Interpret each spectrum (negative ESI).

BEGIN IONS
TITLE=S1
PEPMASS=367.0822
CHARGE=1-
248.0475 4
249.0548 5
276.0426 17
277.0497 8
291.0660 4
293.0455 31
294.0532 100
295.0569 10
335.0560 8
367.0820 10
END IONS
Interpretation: The ion is C20H15O7-. (p = 1.00). Energy setting: 27.5.
Annotated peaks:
- 291.0660 C18H11O4- (C2H4O3 lost)
- 293.0455 C17H9O5- (C3H6O2 lost)
- 294.0532 C17H10O5-•
- 335.0560 C19H11O6- (CH4O lost)
- 367.0820 precursor

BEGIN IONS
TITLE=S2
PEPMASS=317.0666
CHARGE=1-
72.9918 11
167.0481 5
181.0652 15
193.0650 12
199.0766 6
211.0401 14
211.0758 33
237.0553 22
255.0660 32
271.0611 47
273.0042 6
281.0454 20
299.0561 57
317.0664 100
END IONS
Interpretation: The ion is C16H13O7-. (p = 1.00). Energy setting: 27.5.
Annotated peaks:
- 181.0652 C13H9O-
- 199.0766 C13H11O2-
- 211.0401 C13H7O3-
- 211.0758 C14H11O2-
- 237.0553 C15H9O3- (CH4O4 lost)
- 255.0660 C15H11O4- (CH2O3 lost)
- 271.0611 C15H11O5- (CH2O2 lost)
- 281.0454 C16H9O5- (2 H2O lost)
- 299.0561 C16H11O6- (H2O lost)
- 317.0664 precursor

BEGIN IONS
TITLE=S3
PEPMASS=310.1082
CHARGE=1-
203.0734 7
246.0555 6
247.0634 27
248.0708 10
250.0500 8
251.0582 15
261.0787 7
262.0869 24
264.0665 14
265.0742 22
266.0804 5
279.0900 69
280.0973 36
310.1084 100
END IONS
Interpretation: Ion C18H16NO4-, likely [M-H]- of C18H17NO4; structure open. (p = 0.98). Energy setting: 27.5.
Annotated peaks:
- 247.0634 C16H9NO2-•
- 251.0582 C15H9NO3-•
- 262.0869 C17H12NO2- (CH4O2 lost)
- 264.0665 C16H10NO3- (C2H6O lost)
- 265.0742 C16H11NO3-•
- 279.0900 C17H13NO3-•
- 280.0973 C17H14NO3- (CH2O lost)
- 310.1084 precursor

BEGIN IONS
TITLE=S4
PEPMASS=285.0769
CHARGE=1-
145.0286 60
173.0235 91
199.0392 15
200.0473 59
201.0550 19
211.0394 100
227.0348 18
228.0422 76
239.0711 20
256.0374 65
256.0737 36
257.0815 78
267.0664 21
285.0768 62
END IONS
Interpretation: The ion is C16H13O5-. (p = 1.00). Energy setting: 27.5.
Annotated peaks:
- 200.0473 C12H8O3-•
- 201.0550 C12H9O3- (C4H4O2 lost)
- 211.0394 C13H7O3- (C3H6O2 lost)
- 227.0348 C13H7O4- (C3H6O lost)
- 228.0422 C13H8O4-•
- 239.0711 C15H11O3- (CH2O2 lost)
- 256.0374 C14H8O5-•
- 256.0737 C15H12O4-•
- 257.0815 C15H13O4- (CO lost)
- 267.0664 C16H11O4- (H2O lost)
- 285.0768 precursor

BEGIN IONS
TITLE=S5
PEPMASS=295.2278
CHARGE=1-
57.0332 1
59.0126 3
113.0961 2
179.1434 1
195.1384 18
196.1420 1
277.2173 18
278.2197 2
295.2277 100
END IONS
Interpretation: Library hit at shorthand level: FA 18:2;O | C18H32O3 | [M-H]-. Only the carbons, unsaturation and extra oxygens of the chain are known. Class: fatty acid. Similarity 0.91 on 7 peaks. Energy setting: 27.5.
Annotated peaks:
- 179.1434 C12H19O-
- 195.1384 C12H19O2-
- 277.2173 C18H29O2- (H2O lost)
- 295.2277 precursor

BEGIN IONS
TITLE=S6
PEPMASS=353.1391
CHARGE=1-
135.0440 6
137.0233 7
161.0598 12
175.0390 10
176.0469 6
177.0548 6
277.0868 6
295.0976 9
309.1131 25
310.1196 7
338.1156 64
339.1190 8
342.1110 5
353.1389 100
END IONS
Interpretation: Ion C21H21O5-, likely [M-H]- of C21H22O5; structure open. (p = 0.96). Energy setting: 27.5.
Annotated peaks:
- 277.0868 C18H13O3- (C3H8O2 lost)
- 295.0976 C18H15O4- (C3H6O lost)
- 309.1131 C19H17O4- (C2H4O lost)
- 338.1156 C20H18O5-•
- 353.1389 precursor

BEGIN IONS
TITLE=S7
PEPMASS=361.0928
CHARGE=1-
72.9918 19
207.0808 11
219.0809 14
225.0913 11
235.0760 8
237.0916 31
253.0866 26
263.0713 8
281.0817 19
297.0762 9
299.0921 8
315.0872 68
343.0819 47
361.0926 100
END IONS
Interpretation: The ion is C18H17O8-. (p = 1.00). Energy setting: 27.5.
Annotated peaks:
- 207.0808 C15H11O-
- 219.0809 C16H11O-
- 235.0760 C16H11O2-
- 237.0916 C16H13O2-
- 253.0866 C16H13O3-
- 263.0713 C17H11O3- (CH6O5 lost)
- 281.0817 C17H13O4- (CH4O4 lost)
- 297.0762 C17H13O5- (CH2O2 + H2O lost)
- 299.0921 C17H15O5- (CH2O3 lost)
- 315.0872 C17H15O6- (CH2O2 lost)
- 343.0819 C18H15O7- (H2O lost)
- 361.0926 precursor

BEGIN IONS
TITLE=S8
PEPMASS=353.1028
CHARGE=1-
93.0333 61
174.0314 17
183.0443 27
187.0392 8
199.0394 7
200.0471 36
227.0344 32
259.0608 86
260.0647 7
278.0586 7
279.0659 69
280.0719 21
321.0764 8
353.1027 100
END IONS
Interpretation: The ion is C20H17O6-. (p = 0.95). Energy setting: 27.5.
Annotated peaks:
- 199.0394 C12H7O3-
- 200.0471 C12H8O3-•
- 227.0344 C13H7O4-
- 259.0608 C14H11O5- (C6H6O lost)
- 279.0659 C17H11O4- (C3H6O2 lost)
- 321.0764 C19H13O5- (CH4O lost)
- 353.1027 precursor

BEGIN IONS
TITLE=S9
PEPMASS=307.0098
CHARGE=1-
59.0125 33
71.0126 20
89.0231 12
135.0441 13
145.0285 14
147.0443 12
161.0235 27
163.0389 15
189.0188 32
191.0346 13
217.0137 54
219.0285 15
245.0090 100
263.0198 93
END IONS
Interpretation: Ion C13H7O9-, likely [M-H]- of C13H8O9; structure open. (p = 0.91). Energy setting: 27.5.
Annotated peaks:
- 191.0346 C10H7O4-
- 263.0198 C12H7O7- (CO2 lost)

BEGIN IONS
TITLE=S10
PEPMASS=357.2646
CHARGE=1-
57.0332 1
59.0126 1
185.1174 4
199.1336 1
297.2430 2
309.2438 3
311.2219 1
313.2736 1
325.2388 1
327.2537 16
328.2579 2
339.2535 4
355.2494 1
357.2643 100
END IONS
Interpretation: The ion is C20H37O5-. Likely class: Fatty Acyls. (p = 1.00). Energy setting: 27.5.
Annotated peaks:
- 199.1336 C11H19O3-
- 297.2430 C18H33O3- (C2H4O2 lost)
- 309.2438 C19H33O3- (CH4O2 lost)
- 325.2388 C19H33O4- (CH4O lost)
- 327.2537 C19H35O4- (CH2O lost)
- 339.2535 C20H35O4- (H2O lost)
- 357.2643 precursor

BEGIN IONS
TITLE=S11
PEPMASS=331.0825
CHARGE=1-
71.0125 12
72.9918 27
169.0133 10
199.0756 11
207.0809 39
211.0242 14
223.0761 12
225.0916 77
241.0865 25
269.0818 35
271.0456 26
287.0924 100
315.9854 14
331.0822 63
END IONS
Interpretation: Ion C17H15O7-, likely [M-H]- of C17H16O7; structure open. (p = 0.97). Energy setting: 27.5.
Annotated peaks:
- 207.0809 C15H11O-
- 211.0242 C9H7O6-
- 223.0761 C15H11O2-
- 225.0916 C15H13O2-
- 241.0865 C15H13O3- (C2H2O4 lost)
- 269.0818 C16H13O4- (CH2O3 lost)
- 287.0924 C16H15O5- (CO2 lost)
- 331.0822 precursor

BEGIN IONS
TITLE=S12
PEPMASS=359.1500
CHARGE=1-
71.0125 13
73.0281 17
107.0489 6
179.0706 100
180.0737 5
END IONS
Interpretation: The ion is C20H23O6-. (p = 0.91). Energy setting: 27.5.
Annotated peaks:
- 179.0706 C10H11O3-

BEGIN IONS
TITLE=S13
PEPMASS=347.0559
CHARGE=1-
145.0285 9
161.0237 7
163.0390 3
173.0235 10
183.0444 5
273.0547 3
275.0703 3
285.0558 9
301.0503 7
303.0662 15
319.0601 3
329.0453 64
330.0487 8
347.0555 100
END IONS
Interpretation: The ion is C20H11O6-. (p = 0.99). Energy setting: 27.5.
Annotated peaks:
- 161.0237 C9H5O3-
- 183.0444 C12H7O2-
- 303.0662 C19H11O4- (CO2 lost)
- 347.0555 precursor

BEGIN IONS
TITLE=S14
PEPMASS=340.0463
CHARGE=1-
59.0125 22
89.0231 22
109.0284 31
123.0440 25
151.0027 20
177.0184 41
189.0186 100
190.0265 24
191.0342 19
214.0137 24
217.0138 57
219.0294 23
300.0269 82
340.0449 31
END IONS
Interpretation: Ion C17H10NO7-, likely [M-H]- of C17H11NO7; structure open. (p = 1.00). Energy setting: 27.5.
Annotated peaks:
- 190.0265 C10H6O4-•
- 219.0294 C11H7O5-
- 300.0269 C15H8O7-•
- 340.0449 precursor

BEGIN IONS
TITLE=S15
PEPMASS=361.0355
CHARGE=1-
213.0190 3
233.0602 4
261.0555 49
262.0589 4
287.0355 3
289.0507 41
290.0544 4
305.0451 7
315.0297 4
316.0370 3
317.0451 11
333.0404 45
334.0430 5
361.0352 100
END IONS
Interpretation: The ion is C20H9O7-. (p = 0.98). Energy setting: 27.5.
Annotated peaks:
- 261.0555 C17H9O3- (C3O4 lost)
- 361.0352 precursor

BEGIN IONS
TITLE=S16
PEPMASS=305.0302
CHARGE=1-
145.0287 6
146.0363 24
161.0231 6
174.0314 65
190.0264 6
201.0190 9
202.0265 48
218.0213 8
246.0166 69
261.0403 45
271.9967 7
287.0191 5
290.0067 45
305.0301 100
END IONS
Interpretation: Ion C14H9O8-, likely [M-H]- of C14H10O8; structure open. (p = 1.00). Energy setting: 27.5.
Annotated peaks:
- 202.0265 C11H6O4-•
- 261.0403 C13H9O6- (CO2 lost)
- 305.0301 precursor

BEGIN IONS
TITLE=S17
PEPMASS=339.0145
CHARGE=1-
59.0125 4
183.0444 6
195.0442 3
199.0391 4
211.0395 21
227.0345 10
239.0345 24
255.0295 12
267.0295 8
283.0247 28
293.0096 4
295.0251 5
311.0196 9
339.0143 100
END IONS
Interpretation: The ion is C17H7O8-. (p = 0.99). Energy setting: 27.5.

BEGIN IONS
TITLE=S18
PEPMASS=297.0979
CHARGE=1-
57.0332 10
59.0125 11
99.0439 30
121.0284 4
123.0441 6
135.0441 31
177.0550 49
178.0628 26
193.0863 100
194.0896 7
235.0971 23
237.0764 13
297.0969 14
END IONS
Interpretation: The ion is C14H17O7-. (p = 0.93). Energy setting: 27.5.
Annotated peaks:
- 177.0550 C10H9O3-
- 178.0628 C10H10O3-•
- 193.0863 C11H13O3-
- 235.0971 C13H15O4- (CH2O3 lost)
- 237.0764 C12H13O5- (C2H4O2 lost)
- 297.0969 precursor

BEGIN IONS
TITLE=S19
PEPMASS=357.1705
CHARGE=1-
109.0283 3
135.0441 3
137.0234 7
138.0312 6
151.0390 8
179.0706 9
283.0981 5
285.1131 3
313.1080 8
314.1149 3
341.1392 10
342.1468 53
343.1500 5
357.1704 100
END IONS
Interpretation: Ion C21H25O5-, likely [M-H]- of C21H26O5; structure open. (p = 0.91). Energy setting: 27.5.
Annotated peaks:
- 179.0706 C10H11O3-
- 283.0981 C17H15O4- (C4H10O lost)
- 285.1131 C17H17O4- (C4H8O lost)
- 313.1080 C18H17O5- (C3H8 lost)
- 341.1392 C20H21O5- (CH4 lost)
- 342.1468 C20H22O5-•
- 357.1704 precursor

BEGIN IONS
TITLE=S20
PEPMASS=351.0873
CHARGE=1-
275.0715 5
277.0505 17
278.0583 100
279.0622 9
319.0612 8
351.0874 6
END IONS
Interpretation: The ion is C20H15O6-. (p = 1.00). Energy setting: 27.5.
Annotated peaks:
- 275.0715 C18H11O3- (C2H4O3 lost)
- 277.0505 C17H9O4- (C3H6O2 lost)
- 278.0583 C17H10O4-•
- 319.0612 C19H11O5- (CH4O lost)
- 351.0874 precursor

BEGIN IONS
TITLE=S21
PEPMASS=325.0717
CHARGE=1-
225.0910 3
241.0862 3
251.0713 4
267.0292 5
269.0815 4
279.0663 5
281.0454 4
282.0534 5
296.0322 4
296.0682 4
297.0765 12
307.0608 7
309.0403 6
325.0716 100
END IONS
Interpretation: The ion is C18H13O6-. (p = 1.00). Energy setting: 27.5.
Annotated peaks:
- 251.0713 C16H11O3- (C2H2O3 lost)
- 269.0815 C16H13O4- (C2O2 lost)
- 279.0663 C17H11O4- (CH2O2 lost)
- 281.0454 C16H9O5- (C2H4O lost)
- 282.0534 C16H10O5-•
- 297.0765 C17H13O5- (CO lost)
- 307.0608 C18H11O5- (H2O lost)
- 309.0403 C17H9O6- (CH4 lost)
- 325.0716 precursor

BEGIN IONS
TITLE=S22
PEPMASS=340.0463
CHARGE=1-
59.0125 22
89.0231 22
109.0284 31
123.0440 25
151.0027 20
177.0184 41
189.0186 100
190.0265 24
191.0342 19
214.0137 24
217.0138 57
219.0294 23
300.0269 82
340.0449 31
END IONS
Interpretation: Ion C17H10NO7-, likely [M-H]- of C17H11NO7; structure open. (p = 1.00). Energy setting: 27.5.
Annotated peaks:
- 190.0265 C10H6O4-•
- 219.0294 C11H7O5-
- 300.0269 C15H8O7-•
- 340.0449 precursor

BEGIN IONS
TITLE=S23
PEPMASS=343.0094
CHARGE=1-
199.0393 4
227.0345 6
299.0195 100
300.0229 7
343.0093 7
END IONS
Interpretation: Ion C16H7O9-, likely [M-H]- of C16H8O9; structure open. (p = 0.99). Energy setting: 27.5.
Annotated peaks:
- 227.0345 C13H7O4-
- 343.0093 precursor

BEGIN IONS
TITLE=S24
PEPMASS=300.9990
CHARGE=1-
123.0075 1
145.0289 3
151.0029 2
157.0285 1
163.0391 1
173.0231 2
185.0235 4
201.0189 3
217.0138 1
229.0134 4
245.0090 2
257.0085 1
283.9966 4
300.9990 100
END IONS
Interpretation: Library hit: Ellagic acid; C14H6O8; [M-H]-; O=c1oc2c(O)c(O)cc3c(=O)oc4c(O)c(O)cc1c4c23. The isomer O=c1c(O)cc2c(O)oc3c(=O)c(O)cc4c(O)oc1c2c43 fits about as well. Class: Phenylpropanoids and polyketides > Tannins. Energy setting: 27.5.

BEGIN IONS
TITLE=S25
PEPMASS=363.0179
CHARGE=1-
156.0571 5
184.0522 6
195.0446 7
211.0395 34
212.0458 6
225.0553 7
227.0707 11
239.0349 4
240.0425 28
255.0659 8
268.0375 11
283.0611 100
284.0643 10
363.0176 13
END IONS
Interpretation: Ion C16H11O8S-, likely [M-H]- of C16H12O8S; structure open. (p = 0.99). Energy setting: 27.5.
Annotated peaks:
- 195.0446 C13H7O2-
- 211.0395 C13H7O3-
- 225.0553 C14H9O3-
- 227.0707 C14H11O3-
- 240.0425 C14H8O4-•
- 255.0659 C15H11O4-
- 268.0375 C15H8O5-•
- 283.0611 C16H11O5- (SO3 lost)
- 363.0176 precursor

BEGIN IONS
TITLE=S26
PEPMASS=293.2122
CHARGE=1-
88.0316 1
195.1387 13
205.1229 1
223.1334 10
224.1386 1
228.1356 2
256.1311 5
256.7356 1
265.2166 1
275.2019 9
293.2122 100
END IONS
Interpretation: The ion is C18H29O3-. Likely class: Fatty Acyls. (p = 1.00). Energy setting: 27.5.
Annotated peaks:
- 195.1387 C12H19O2- (C6H10O lost)
- 205.1229 C13H17O2- (C5H12O lost)
- 223.1334 C13H19O3- (C5H10 lost)
- 275.2019 C18H27O2- (H2O lost)
- 293.2122 precursor

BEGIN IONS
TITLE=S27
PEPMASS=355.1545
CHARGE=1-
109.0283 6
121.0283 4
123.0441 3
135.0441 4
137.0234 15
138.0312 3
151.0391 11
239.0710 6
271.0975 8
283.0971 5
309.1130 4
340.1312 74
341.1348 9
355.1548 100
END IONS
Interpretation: Ion C21H23O5-, likely [M-H]- of C21H24O5; structure open. (p = 0.99). Energy setting: 27.5.
Annotated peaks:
- 239.0710 C15H11O3-
- 271.0975 C16H15O4- (C5H8O lost)
- 283.0971 C17H15O4- (C4H8O lost)
- 309.1130 C19H17O4- (C2H6O lost)
- 340.1312 C20H20O5-•
- 355.1548 precursor

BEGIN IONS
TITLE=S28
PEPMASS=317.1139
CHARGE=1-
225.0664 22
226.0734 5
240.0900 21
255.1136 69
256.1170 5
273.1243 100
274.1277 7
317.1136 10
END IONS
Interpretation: Ion C16H17N2O5-, likely [M-H]- of C16H18N2O5; structure open. (p = 0.93). Energy setting: 27.5.
Annotated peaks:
- 225.0664 C13H9N2O2- (C3H8O3 lost)
- 240.0900 C14H12N2O2-•
- 255.1136 C15H15N2O2- (CH2O3 lost)
- 273.1243 C15H17N2O3- (CO2 lost)
- 317.1136 precursor

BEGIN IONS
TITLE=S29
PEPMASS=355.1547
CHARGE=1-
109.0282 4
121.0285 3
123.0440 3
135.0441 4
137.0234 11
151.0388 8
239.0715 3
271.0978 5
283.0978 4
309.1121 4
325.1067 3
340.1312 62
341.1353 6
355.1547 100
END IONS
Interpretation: Ion C21H23O5-, likely [M-H]- of C21H24O5; structure open. (p = 0.99). Energy setting: 27.5.
Annotated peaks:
- 239.0715 C15H11O3-
- 271.0978 C16H15O4- (C5H8O lost)
- 283.0978 C17H15O4- (C4H8O lost)
- 340.1312 C20H20O5-•
- 355.1547 precursor

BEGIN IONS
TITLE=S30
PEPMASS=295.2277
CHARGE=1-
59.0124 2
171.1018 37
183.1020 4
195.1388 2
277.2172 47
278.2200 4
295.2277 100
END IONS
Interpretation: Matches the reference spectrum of FA 18:2;O: C18H32O3, ion [M-H]-. Only the carbons, unsaturation and extra oxygens of the chain are known. (fatty acid). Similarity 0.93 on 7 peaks. Energy setting: 27.5.
Annotated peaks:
- 277.2172 C18H29O2- (H2O lost)
- 295.2277 precursor

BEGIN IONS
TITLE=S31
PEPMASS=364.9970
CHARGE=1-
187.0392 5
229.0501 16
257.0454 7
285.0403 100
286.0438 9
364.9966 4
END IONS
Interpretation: Ion C15H9O9S-, likely [M-H]- of C15H10O9S; structure open. (p = 0.97). Energy setting: 27.5.
Annotated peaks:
- 229.0501 C13H9O4-
- 257.0454 C14H9O5-
- 285.0403 C15H9O6- (SO3 lost)
- 364.9966 precursor

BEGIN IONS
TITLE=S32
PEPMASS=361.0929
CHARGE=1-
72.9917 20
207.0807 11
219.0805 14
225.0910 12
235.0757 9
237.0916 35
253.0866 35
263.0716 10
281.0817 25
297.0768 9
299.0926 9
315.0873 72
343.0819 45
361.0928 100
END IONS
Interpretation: The ion is C18H17O8-. (p = 1.00). Energy setting: 27.5.
Annotated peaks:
- 237.0916 C16H13O2-
- 253.0866 C16H13O3-
- 263.0716 C17H11O3- (CH6O5 lost)
- 281.0817 C17H13O4- (CH4O4 lost)
- 297.0768 C17H13O5- (CH2O2 + H2O lost)
- 299.0926 C17H15O5- (CH2O3 lost)
- 315.0873 C17H15O6- (CH2O2 lost)
- 343.0819 C18H15O7- (H2O lost)
- 361.0928 precursor

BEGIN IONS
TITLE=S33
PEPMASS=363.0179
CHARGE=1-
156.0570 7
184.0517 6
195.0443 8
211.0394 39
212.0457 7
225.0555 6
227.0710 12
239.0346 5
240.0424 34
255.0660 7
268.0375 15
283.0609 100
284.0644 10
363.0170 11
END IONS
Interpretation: Ion C16H11O8S-, likely [M-H]- of C16H12O8S; structure open. (p = 0.99). Energy setting: 27.5.
Annotated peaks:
- 211.0394 C13H7O3-
- 225.0555 C14H9O3-
- 227.0710 C14H11O3-
- 240.0424 C14H8O4-•
- 255.0660 C15H11O4-
- 268.0375 C15H8O5-•
- 283.0609 C16H11O5- (SO3 lost)
- 363.0170 precursor

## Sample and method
Organism listed for the study: Carya illinoinensis
Instrument: Q Exactive
Data set: Reference metabolome of Carya illinoinensis, several tissues, redundant spectra removed
